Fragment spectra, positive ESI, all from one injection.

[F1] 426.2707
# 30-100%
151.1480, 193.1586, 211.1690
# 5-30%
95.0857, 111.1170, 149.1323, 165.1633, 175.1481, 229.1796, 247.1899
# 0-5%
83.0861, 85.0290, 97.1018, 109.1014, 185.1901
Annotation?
C19H40NO9+; most likely C19H36O9 as [M+NH4]+. No structure assigned. Class: Fatty Acyls. Eluted at 289 s.
Fragment ions: 95.0857 = C7H11+ | 97.1018 = C7H13+ | 111.1170 = C8H15+ | 149.1323 = C11H17+ | 151.1480 = C11H19+ | 165.1633 = C12H21+ | 175.1481 = C13H19+ | 193.1586 = C13H21O+ | 211.1690 = C13H23O2+ | 229.1796 = C13H25O3+ | 247.1899 = C13H27O4+

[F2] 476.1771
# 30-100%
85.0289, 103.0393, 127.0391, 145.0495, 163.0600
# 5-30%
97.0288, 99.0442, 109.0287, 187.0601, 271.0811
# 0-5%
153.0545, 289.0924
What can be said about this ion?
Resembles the [M+NH4]+ spectrum of a known compound (COC(=O)c1ccccc1OC1OC(CO)C(O)C(O)C1OC1OC(C)C(O)C(O)C1O, m/z 478.1919); the precursor differs by -H2. (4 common, 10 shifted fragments) So [M+NH4]+ of C20H26O12. The formula is firmer than the structure. Eluted at 286 s.
Fragment ions: 85.0289 = C4H5O2+ | 97.0288 = C5H5O2+ | 103.0393 = C4H7O3+ | 109.0287 = C6H5O2+ | 127.0391 = C6H7O3+ | 145.0495 = C6H9O4+ | 153.0545 = C8H9O3+ | 163.0600 = C6H11O5+ | 271.0811 = C12H15O7+

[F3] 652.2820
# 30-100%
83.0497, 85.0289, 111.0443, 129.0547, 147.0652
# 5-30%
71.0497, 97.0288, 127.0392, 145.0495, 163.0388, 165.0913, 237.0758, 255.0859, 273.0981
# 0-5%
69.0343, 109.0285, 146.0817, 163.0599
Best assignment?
C28H46NO16+; most likely C28H42O16 as [M+NH4]+. No structure assigned. Eluted at 271 s.
Fragment ions: 71.0497 = C4H7O+ | 83.0497 = C5H7O+ | 85.0289 = C4H5O2+ | 97.0288 = C5H5O2+ | 111.0443 = C6H7O2+ | 127.0392 = C6H7O3+ | 129.0547 = C6H9O3+ | 145.0495 = C6H9O4+ | 147.0652 = C6H11O4+ | 163.0388 = C9H7O3+ | 163.0599 = C6H11O5+ | 165.0913 = C10H13O2+ | 237.0758 = C12H13O5+ | 255.0859 = C12H15O6+ | 273.0981 = C12H17O7+

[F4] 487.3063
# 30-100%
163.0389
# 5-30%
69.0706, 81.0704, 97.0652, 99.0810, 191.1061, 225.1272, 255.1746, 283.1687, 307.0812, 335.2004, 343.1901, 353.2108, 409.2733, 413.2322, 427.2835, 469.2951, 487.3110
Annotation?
The ion is C29H43O6+. Eluted at 298 s.
Fragment ions: 69.0706 = C5H9+ | 81.0704 = C6H9+ | 97.0652 = C6H9O+ | 99.0810 = C6H11O+ | 163.0389 = C9H7O3+ | 191.1061 = C12H15O2+ | 225.1272 = C16H17O+ | 255.1746 = C18H23O+ | 283.1687 = C19H23O2+ | 343.1901 = C21H27O4+ | 353.2108 = C23H29O3+ | 409.2733 = C27H37O3+ loss of C2H6O3 | 413.2322 = C25H33O5+ loss of C4H10O | 427.2835 = C27H39O4+ loss of C2H4O2 | 469.2951 = C29H41O5+ loss of H2O | 487.3110 = C29H43O6+ precursor

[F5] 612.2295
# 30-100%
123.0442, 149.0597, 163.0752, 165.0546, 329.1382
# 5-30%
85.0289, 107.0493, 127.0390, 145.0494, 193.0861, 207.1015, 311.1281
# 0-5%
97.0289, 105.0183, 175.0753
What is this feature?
C28H38NO14+; most likely C28H34O14 as [M+NH4]+. No structure assigned. Class: Diarylheptanoids. Eluted at 275 s.
Fragment ions: 85.0289 = C4H5O2+ | 105.0183 = C3H5O4+ | 107.0493 = C7H7O+ | 123.0442 = C7H7O2+ | 127.0390 = C6H7O3+ | 145.0494 = C6H9O4+ | 149.0597 = C9H9O2+ | 163.0752 = C10H11O2+ | 165.0546 = C9H9O3+ | 193.0861 = C11H13O3+ | 207.1015 = C12H15O3+ | 311.1281 = C19H19O4+ | 329.1382 = C19H21O5+
Candidates for C28H34O14 [M+NH4]+, with the chance of each: O=C(O)CC(=O)OCC1OC(OC(CCc2ccc(O)c(O)c2)CC(=O)CCc2ccc(O)c(O)c2)C(O)C(O)C1O (in silico) 0.24 | none of these 0.76

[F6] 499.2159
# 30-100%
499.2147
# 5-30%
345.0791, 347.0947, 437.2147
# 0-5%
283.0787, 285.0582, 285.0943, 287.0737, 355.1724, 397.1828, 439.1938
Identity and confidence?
C22H36NaO11+; most likely C22H36O11 as [M+Na]+. No structure assigned. Eluted at 316 s.
Fragment ions: 283.0787 = C11H16NaO7+ | 285.0943 = C11H18NaO7+ | 287.0737 = C10H16NaO8+ | 345.0791 = C12H18NaO10+ | 347.0947 = C12H20NaO10+ | 355.1724 = C16H28NaO7+ | 437.2147 = C21H34NaO8+ loss of CH2O3 | 439.1938 = C20H32NaO9+ loss of C2H4O2 | 499.2147 = C22H36NaO11+ precursor
Candidates for C22H36O11 [M+Na]+, with the chance of each: C=CC(C)(CCC=C(C)CO)OC1OC(COC(=O)CC(C)(O)CC(=O)O)C(O)C(O)C1O (in silico) 0.14 | none of these 0.86

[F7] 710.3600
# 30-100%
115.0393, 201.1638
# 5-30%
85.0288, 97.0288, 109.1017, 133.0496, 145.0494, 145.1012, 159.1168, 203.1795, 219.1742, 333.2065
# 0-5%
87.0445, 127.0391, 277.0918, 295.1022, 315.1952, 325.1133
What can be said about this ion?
C32H56NO16+; most likely C32H52O16 as [M+NH4]+. No structure assigned. Class: Prenol lipids. Eluted at 307 s.
Fragment ions: 85.0288 = C4H5O2+ | 87.0445 = C4H7O2+ | 97.0288 = C5H5O2+ | 109.1017 = C8H13+ | 115.0393 = C5H7O3+ | 127.0391 = C6H7O3+ | 133.0496 = C5H9O4+ | 145.0494 = C6H9O4+ | 145.1012 = C11H13+ | 159.1168 = C12H15+ | 201.1638 = C15H21+ | 203.1795 = C15H23+ | 219.1742 = C15H23O+ | 295.1022 = C11H19O9+ | 333.2065 = C20H29O4+

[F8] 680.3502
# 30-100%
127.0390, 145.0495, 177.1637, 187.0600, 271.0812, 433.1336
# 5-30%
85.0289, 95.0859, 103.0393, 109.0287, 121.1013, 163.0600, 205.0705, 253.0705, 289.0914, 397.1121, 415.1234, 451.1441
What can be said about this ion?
C31H54NO15+; most likely C31H50O15 as [M+NH4]+. No structure assigned. Eluted at 285 s.
Fragment ions: 85.0289 = C4H5O2+ | 95.0859 = C7H11+ | 103.0393 = C4H7O3+ | 109.0287 = C6H5O2+ | 121.1013 = C9H13+ | 127.0390 = C6H7O3+ | 145.0495 = C6H9O4+ | 163.0600 = C6H11O5+ | 177.1637 = C13H21+ | 187.0600 = C8H11O5+ | 205.0705 = C8H13O6+ | 253.0705 = C12H13O6+ | 271.0812 = C12H15O7+ | 289.0914 = C12H17O8+ | 433.1336 = C18H25O12+ | 451.1441 = C18H27O13+

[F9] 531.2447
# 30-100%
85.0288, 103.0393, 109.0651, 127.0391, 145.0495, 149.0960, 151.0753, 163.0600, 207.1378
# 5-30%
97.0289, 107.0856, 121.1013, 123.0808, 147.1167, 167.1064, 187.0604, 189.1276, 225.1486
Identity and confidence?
C25H39O12+; most likely C25H38O12 as [M+H]+. No structure assigned. Eluted at 289 s.
Fragment ions: 85.0288 = C4H5O2+ | 97.0289 = C5H5O2+ | 103.0393 = C4H7O3+ | 107.0856 = C8H11+ | 109.0651 = C7H9O+ | 121.1013 = C9H13+ | 123.0808 = C8H11O+ | 127.0391 = C6H7O3+ | 145.0495 = C6H9O4+ | 147.1167 = C11H15+ | 149.0960 = C10H13O+ | 151.0753 = C9H11O2+ | 163.0600 = C6H11O5+ | 167.1064 = C10H15O2+ | 187.0604 = C8H11O5+ | 189.1276 = C13H17O+ | 207.1378 = C13H19O2+ | 225.1486 = C13H21O3+

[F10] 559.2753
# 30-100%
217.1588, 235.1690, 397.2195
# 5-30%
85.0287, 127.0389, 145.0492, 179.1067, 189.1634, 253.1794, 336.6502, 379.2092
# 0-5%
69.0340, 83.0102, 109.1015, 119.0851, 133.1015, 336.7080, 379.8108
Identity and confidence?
The ion is C27H43O12+. Class: Prenol lipids. Eluted at 302 s.
Fragment ions: 85.0287 = C4H5O2+ | 109.1015 = C8H13+ | 127.0389 = C6H7O3+ | 145.0492 = C6H9O4+ | 179.1067 = C11H15O2+ | 189.1634 = C14H21+ | 217.1588 = C15H21O+ | 235.1690 = C15H23O2+ | 253.1794 = C15H25O3+

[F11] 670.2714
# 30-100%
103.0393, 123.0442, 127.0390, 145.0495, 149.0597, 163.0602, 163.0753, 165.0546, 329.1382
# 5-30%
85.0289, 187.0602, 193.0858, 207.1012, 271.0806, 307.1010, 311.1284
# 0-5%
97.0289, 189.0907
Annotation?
C31H44NO15+; most likely C31H40O15 as [M+NH4]+. No structure assigned. Class: Saccharolipids. Eluted at 276 s.
Fragment ions: 85.0289 = C4H5O2+ | 97.0289 = C5H5O2+ | 103.0393 = C4H7O3+ | 123.0442 = C7H7O2+ | 127.0390 = C6H7O3+ | 145.0495 = C6H9O4+ | 149.0597 = C9H9O2+ | 163.0602 = C6H11O5+ | 163.0753 = C10H11O2+ | 165.0546 = C9H9O3+ | 187.0602 = C8H11O5+ | 189.0907 = C12H13O2+ | 193.0858 = C11H13O3+ | 207.1012 = C12H15O3+ | 271.0806 = C12H15O7+ | 307.1010 = C12H19O9+ | 311.1284 = C19H19O4+ | 329.1382 = C19H21O5+
Candidates for C31H40O15 [M+NH4]+, with the chance of each: CC(O)(CC(=O)O)CC(=O)OCC1OC(OC(CCc2ccc(O)c(O)c2)CC(=O)CCc2ccc(O)c(O)c2)C(O)C(O)C1O (in silico) 0.15 | none of these 0.85

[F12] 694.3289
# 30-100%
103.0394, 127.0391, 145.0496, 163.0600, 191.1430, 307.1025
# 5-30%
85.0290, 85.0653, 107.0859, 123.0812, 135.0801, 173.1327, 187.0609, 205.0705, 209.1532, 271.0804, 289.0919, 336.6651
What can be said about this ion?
C31H52NO16+; most likely C31H48O16 as [M+NH4]+. No structure assigned. Eluted at 283 s.
Fragment ions: 85.0290 = C4H5O2+ | 85.0653 = C5H9O+ | 103.0394 = C4H7O3+ | 107.0859 = C8H11+ | 123.0812 = C8H11O+ | 127.0391 = C6H7O3+ | 135.0801 = C9H11O+ | 145.0496 = C6H9O4+ | 163.0600 = C6H11O5+ | 173.1327 = C13H17+ | 187.0609 = C8H11O5+ | 191.1430 = C13H19O+ | 205.0705 = C8H13O6+ | 209.1532 = C13H21O2+ | 271.0804 = C12H15O7+ | 289.0919 = C12H17O8+ | 307.1025 = C12H19O9+

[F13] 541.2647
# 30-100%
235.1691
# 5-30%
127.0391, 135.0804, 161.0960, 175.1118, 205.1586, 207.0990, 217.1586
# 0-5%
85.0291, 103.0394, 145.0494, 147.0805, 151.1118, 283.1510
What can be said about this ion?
The ion is C27H41O11+. Eluted at 326 s.
Fragment ions: 127.0391 = C6H7O3+ | 135.0804 = C9H11O+ | 147.0805 = C10H11O+ | 151.1118 = C10H15O+ | 161.0960 = C11H13O+ | 175.1118 = C12H15O+ | 205.1586 = C14H21O+ | 217.1586 = C15H21O+ | 235.1691 = C15H23O2+

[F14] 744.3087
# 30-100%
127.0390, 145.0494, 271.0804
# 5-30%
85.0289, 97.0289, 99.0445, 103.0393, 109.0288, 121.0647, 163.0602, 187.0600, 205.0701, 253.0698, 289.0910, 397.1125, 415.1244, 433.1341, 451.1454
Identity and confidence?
C34H50NO17+; most likely C34H46O17 as [M+NH4]+. No structure assigned. Class: Saccharolipids. Eluted at 273 s.
Fragment ions: 85.0289 = C4H5O2+ | 97.0289 = C5H5O2+ | 99.0445 = C5H7O2+ | 103.0393 = C4H7O3+ | 109.0288 = C6H5O2+ | 121.0647 = C8H9O+ | 127.0390 = C6H7O3+ | 145.0494 = C6H9O4+ | 163.0602 = C6H11O5+ | 187.0600 = C8H11O5+ | 205.0701 = C8H13O6+ | 253.0698 = C12H13O6+ | 271.0804 = C12H15O7+ | 289.0910 = C12H17O8+ | 397.1125 = C18H21O10+ | 415.1244 = C18H23O11+ | 433.1341 = C18H25O12+ | 451.1454 = C18H27O13+
Candidates for C34H46O17 [M+NH4]+, with the chance of each: CC(O)(CC(=O)OCC1OC(OCCc2ccc(O)cc2)C(O)C(O)C1O)CC(=O)OCC1OC(OCCc2ccc(O)cc2)C(O)C(O)C1O (in silico) 0.10 | none of these 0.90

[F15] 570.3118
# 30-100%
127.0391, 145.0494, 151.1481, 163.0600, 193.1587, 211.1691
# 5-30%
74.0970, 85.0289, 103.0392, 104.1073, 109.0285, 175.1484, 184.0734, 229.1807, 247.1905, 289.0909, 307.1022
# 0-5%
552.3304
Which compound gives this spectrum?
C25H48NO13+; most likely C25H44O13 as [M+NH4]+. No structure assigned. Eluted at 310 s.
Fragment ions: 85.0289 = C4H5O2+ | 103.0392 = C4H7O3+ | 109.0285 = C6H5O2+ | 127.0391 = C6H7O3+ | 145.0494 = C6H9O4+ | 151.1481 = C11H19+ | 163.0600 = C6H11O5+ | 175.1484 = C13H19+ | 184.0734 = C9H12O4+• | 193.1587 = C13H21O+ | 211.1691 = C13H23O2+ | 229.1807 = C13H25O3+ | 247.1905 = C13H27O4+ | 289.0909 = C12H17O8+ | 307.1022 = C12H19O9+

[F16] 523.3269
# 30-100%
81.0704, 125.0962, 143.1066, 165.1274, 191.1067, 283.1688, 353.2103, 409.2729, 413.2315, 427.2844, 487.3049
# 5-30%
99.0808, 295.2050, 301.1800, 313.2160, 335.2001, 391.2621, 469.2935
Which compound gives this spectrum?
Neutral formula C29H46O8 ([M+H]+); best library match 3-O-Acetyl-20-hydroxyecdysone, SMILES CC(=O)OC1CC2C(=O)C=C3C(CCC4(C)C(C(C)(O)C(O)CCC(C)(C)O)CCC34O)C2(C)CC1O. Eluted at 298 s.
Fragment ions: 81.0704 = C6H9+ | 99.0808 = C6H11O+ | 125.0962 = C8H13O+ | 143.1066 = C8H15O2+ | 165.1274 = C11H17O+ | 191.1067 = C12H15O2+ | 283.1688 = C19H23O2+ | 301.1800 = C19H25O3+ | 313.2160 = C21H29O2+ | 391.2621 = C27H35O2+ | 409.2729 = C27H37O3+ | 427.2844 = C27H39O4+ loss of C2H8O4 | 469.2935 = C29H41O5+ loss of 3 H2O | 487.3049 = C29H43O6+ loss of 2 H2O

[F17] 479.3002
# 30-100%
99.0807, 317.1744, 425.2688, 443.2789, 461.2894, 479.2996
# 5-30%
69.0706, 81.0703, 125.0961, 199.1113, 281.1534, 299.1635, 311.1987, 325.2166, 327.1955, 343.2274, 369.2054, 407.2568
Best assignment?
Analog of Ecdysterone (CC(C)(O)CCC(O)C(C)(O)C1CCC2(O)C3=C(CCC12C)C1(C)CC(O)C(O)CC1C(=O)C3); mass difference -2.0157, -H2. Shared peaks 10, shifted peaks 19. That gives C27H42O7 ([M+H]+). The link is tentative. Eluted at 266 s.
Fragment ions: 69.0706 = C5H9+ | 81.0703 = C6H9+ | 99.0807 = C6H11O+ | 125.0961 = C8H13O+ | 317.1744 = C19H25O4+ | 407.2568 = C27H35O3+ loss of H8O4 | 425.2688 = C27H37O4+ loss of 3 H2O | 443.2789 = C27H39O5+ loss of 2 H2O | 461.2894 = C27H41O6+ loss of H2O | 479.2996 = C27H43O7+ precursor

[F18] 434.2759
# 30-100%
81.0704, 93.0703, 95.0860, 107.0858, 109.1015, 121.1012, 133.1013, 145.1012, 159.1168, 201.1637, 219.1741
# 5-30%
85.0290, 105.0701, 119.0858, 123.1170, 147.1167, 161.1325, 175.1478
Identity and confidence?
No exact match. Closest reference: a known compound, C=C1C(OC2OC(CO)C(O)C(O)C2O)CC2C(C)(C)C(O)CCC2(C)C1CCC(C)=CCO ([M+NH4]+ 502.3374), shifted by -68.0626 (-C5H8). 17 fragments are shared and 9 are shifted. Formula C21H36O8, [M+NH4]+. The formula is firmer than the structure. Eluted at 303 s.
Fragment ions: 81.0704 = C6H9+ | 85.0290 = C4H5O2+ | 93.0703 = C7H9+ | 95.0860 = C7H11+ | 105.0701 = C8H9+ | 107.0858 = C8H11+ | 109.1015 = C8H13+ | 119.0858 = C9H11+ | 121.1012 = C9H13+ | 123.1170 = C9H15+ | 133.1013 = C10H13+ | 145.1012 = C11H13+ | 147.1167 = C11H15+ | 159.1168 = C12H15+ | 161.1325 = C12H17+ | 175.1478 = C13H19+ | 201.1637 = C15H21+ | 219.1741 = C15H23O+

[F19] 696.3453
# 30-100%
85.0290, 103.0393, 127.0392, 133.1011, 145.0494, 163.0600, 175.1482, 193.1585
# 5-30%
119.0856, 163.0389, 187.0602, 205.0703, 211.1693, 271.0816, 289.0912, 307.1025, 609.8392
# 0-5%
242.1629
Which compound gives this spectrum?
C31H54NO16+; most likely C31H50O16 as [M+NH4]+. No structure assigned. Eluted at 287 s.
Fragment ions: 85.0290 = C4H5O2+ | 103.0393 = C4H7O3+ | 119.0856 = C9H11+ | 127.0392 = C6H7O3+ | 133.1011 = C10H13+ | 145.0494 = C6H9O4+ | 163.0389 = C9H7O3+ | 163.0600 = C6H11O5+ | 175.1482 = C13H19+ | 187.0602 = C8H11O5+ | 193.1585 = C13H21O+ | 205.0703 = C8H13O6+ | 211.1693 = C13H23O2+ | 271.0816 = C12H15O7+ | 289.0912 = C12H17O8+ | 307.1025 = C12H19O9+

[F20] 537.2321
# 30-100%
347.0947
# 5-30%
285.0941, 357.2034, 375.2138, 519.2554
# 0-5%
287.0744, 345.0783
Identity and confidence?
C25H38NaO11+; most likely C25H38O11 as [M+Na]+. No structure assigned. Eluted at 324 s.
Fragment ions: 285.0941 = C11H18NaO7+ | 347.0947 = C12H20NaO10+ | 357.2034 = C20H30NaO4+ | 375.2138 = C20H32NaO5+
Candidates for C25H38O11 [M+Na]+, with the chance of each: CC1=CC(=O)CC(C)(C)C1C=CC(C)OC1OC(COC(=O)CC(C)(O)CC(=O)O)C(O)C(O)C1O (in silico) 0.10 | CC1=CC(=O)CC(C)(C)C1C=CC(C)OC1OC(CO)C(O)C(OC(=O)CC(C)(O)CC(=O)O)C1O (in silico) 0.06 | none of these 0.84

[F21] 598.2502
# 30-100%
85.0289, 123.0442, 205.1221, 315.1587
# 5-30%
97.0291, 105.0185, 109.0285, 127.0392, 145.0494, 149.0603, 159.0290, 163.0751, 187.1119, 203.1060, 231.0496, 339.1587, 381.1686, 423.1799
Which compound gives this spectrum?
C28H40NO13+; most likely C28H36O13 as [M+NH4]+. No structure assigned. Class: Diarylheptanoids. Eluted at 309 s.
Fragment ions: 85.0289 = C4H5O2+ | 97.0291 = C5H5O2+ | 105.0185 = C3H5O4+ | 109.0285 = C6H5O2+ | 123.0442 = C7H7O2+ | 127.0392 = C6H7O3+ | 145.0494 = C6H9O4+ | 149.0603 = C9H9O2+ | 159.0290 = C6H7O5+ | 163.0751 = C10H11O2+ | 187.1119 = C13H15O+ | 203.1060 = C13H15O2+ | 205.1221 = C13H17O2+ | 231.0496 = C9H11O7+ | 315.1587 = C19H23O4+ | 339.1587 = C21H23O4+ | 423.1799 = C25H27O6+
Candidates for C28H36O13 [M+NH4]+, with the chance of each: O=C(O)CC(=O)OCC1OC(OC(CCCCc2ccc(O)c(O)c2)CCc2ccc(O)c(O)c2)C(O)C(O)C1O (in silico) 0.19 | none of these 0.81

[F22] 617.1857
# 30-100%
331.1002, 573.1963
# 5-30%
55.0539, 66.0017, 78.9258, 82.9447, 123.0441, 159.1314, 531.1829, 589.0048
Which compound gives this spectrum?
C28H34NaO14+; most likely C28H34O14 as [M+Na]+. No structure assigned. This ion alone may not settle the call. Eluted at 276 s.
Fragment ions: 55.0539 = C4H7+ | 123.0441 = C7H7O2+ | 331.1002 = C12H20NaO9+ | 531.1829 = C25H32NaO11+ loss of C3H2O3 | 573.1963 = C27H34NaO12+ loss of CO2

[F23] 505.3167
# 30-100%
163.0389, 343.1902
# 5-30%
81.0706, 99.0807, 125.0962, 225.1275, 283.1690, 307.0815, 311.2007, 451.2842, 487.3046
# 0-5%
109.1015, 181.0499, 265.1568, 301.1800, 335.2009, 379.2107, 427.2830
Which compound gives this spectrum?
The ion is C29H45O7+. Class: Steroids and steroid derivatives. Eluted at 298 s.
Fragment ions: 81.0706 = C6H9+ | 99.0807 = C6H11O+ | 109.1015 = C8H13+ | 125.0962 = C8H13O+ | 163.0389 = C9H7O3+ | 181.0499 = C9H9O4+ | 225.1275 = C16H17O+ | 283.1690 = C19H23O2+ | 301.1800 = C19H25O3+ | 307.0815 = C15H15O7+ | 311.2007 = C21H27O2+ | 343.1902 = C21H27O4+ | 379.2107 = C21H31O6+ | 427.2830 = C27H39O4+ loss of C2H6O3 | 451.2842 = C29H39O4+ loss of 3 H2O | 487.3046 = C29H43O6+ loss of H2O

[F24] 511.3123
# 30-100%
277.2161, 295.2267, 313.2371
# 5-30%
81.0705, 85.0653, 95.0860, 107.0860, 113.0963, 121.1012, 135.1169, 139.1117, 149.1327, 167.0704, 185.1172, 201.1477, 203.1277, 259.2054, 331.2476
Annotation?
C24H47O11+; most likely C24H46O11 as [M+H]+. No structure assigned. Class: Fatty Acyls. Eluted at 282 s.
Fragment ions: 81.0705 = C6H9+ | 85.0653 = C5H9O+ | 95.0860 = C7H11+ | 107.0860 = C8H11+ | 113.0963 = C7H13O+ | 121.1012 = C9H13+ | 135.1169 = C10H15+ | 139.1117 = C9H15O+ | 149.1327 = C11H17+ | 167.0704 = C9H11O3+ | 185.1172 = C10H17O3+ | 201.1477 = C11H21O3+ | 203.1277 = C10H19O4+ | 259.2054 = C18H27O+ | 277.2161 = C18H29O2+ | 313.2371 = C18H33O4+ | 331.2476 = C18H35O5+

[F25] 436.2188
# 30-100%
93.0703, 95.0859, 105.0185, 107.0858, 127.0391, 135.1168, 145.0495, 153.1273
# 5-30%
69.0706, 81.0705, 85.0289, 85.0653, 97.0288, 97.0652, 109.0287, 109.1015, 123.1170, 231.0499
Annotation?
Level 3: related to the [M+NH4]+ ion of 2-[(2E)-4-hydroxy-3,7-dimethylocta-2,6-dienoxy]-6-(hydroxymethyl)oxane-3,4,5-triol, CC(C)=CCC(O)C(C)=CCOC1OC(CO)C(O)C(O)C1O, with +C3H2O3 (+86.0004 Da). (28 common, 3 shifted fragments) Likely C19H30O10, observed as [M+NH4]+. Likely change: a malonyl group added. The scaffold is a hypothesis. Eluted at 321 s.
Fragment ions: 69.0706 = C5H9+ | 81.0705 = C6H9+ | 85.0289 = C4H5O2+ | 85.0653 = C5H9O+ | 93.0703 = C7H9+ | 95.0859 = C7H11+ | 97.0288 = C5H5O2+ | 97.0652 = C6H9O+ | 107.0858 = C8H11+ | 109.0287 = C6H5O2+ | 109.1015 = C8H13+ | 123.1170 = C9H15+ | 127.0391 = C6H7O3+ | 135.1168 = C10H15+ | 145.0495 = C6H9O4+ | 153.1273 = C10H17O+ | 231.0499 = C9H11O7+

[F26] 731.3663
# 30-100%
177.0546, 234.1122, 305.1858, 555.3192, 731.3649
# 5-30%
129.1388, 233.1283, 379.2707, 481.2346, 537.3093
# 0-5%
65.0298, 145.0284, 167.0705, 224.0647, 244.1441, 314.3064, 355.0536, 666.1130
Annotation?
C40H51N4O9+; most likely C40H50N4O9 as [M+H]+. No structure assigned. Class: Cinnamic acids and derivatives. Eluted at 290 s.
Fragment ions: 129.1388 = C7H17N2+ | 145.0284 = C9H5O2+ | 167.0705 = C9H11O3+ | 177.0546 = C10H9O3+ | 233.1283 = C13H17N2O2+ | 234.1122 = C13H16NO3+ | 244.1441 = C14H18N3O+ | 305.1858 = C17H25N2O3+ | 481.2346 = C27H33N2O6+ | 555.3192 = C30H43N4O6+ | 731.3649 = C40H51N4O9+ precursor
Candidates for C40H50N4O9 [M+H]+, with the chance of each: COc1cc(C=CC(=O)NCCCNCCCCN(CCCNC(=O)C=Cc2ccc(O)c(OC)c2)C(=O)C=Cc2ccc(O)c(OC)c2)ccc1O (in silico) 0.21 | none of these 0.79

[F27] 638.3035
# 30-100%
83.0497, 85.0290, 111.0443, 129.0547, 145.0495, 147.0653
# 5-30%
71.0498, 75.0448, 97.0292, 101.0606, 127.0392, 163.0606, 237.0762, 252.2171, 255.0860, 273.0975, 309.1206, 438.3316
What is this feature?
C28H48NO15+; most likely C28H44O15 as [M+NH4]+. No structure assigned. Eluted at 292 s.
Fragment ions: 71.0498 = C4H7O+ | 75.0448 = C3H7O2+ | 83.0497 = C5H7O+ | 85.0290 = C4H5O2+ | 97.0292 = C5H5O2+ | 101.0606 = C5H9O2+ | 111.0443 = C6H7O2+ | 127.0392 = C6H7O3+ | 129.0547 = C6H9O3+ | 145.0495 = C6H9O4+ | 147.0653 = C6H11O4+ | 163.0606 = C6H11O5+ | 237.0762 = C12H13O5+ | 255.0860 = C12H15O6+ | 273.0975 = C12H17O7+

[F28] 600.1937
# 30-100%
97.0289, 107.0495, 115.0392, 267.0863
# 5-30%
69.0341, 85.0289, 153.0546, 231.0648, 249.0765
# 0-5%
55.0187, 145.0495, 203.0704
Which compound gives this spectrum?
C26H34NO15+; most likely C26H30O15 as [M+NH4]+. No structure assigned. Class: Organooxygen compounds. Eluted at 288 s.
Fragment ions: 69.0341 = C4H5O+ | 85.0289 = C4H5O2+ | 97.0289 = C5H5O2+ | 107.0495 = C7H7O+ | 115.0392 = C5H7O3+ | 153.0546 = C8H9O3+ | 203.0704 = C12H11O3+ | 231.0648 = C13H11O4+ | 249.0765 = C13H13O5+ | 267.0863 = C13H15O6+

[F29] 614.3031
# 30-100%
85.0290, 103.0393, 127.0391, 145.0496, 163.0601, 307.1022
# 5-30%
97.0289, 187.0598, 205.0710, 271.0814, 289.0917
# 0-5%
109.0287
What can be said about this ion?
C26H48NO15+; most likely C26H44O15 as [M+NH4]+. No structure assigned. Eluted at 315 s.
Fragment ions: 85.0290 = C4H5O2+ | 97.0289 = C5H5O2+ | 103.0393 = C4H7O3+ | 109.0287 = C6H5O2+ | 127.0391 = C6H7O3+ | 145.0496 = C6H9O4+ | 163.0601 = C6H11O5+ | 187.0598 = C8H11O5+ | 205.0710 = C8H13O6+ | 271.0814 = C12H15O7+ | 289.0917 = C12H17O8+ | 307.1022 = C12H19O9+

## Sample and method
Organism: Cochliostema odoratissimum
MS platform: Orbitrap Fusion
Setting: botanical garden, adult live plants
Material: leaf
Study: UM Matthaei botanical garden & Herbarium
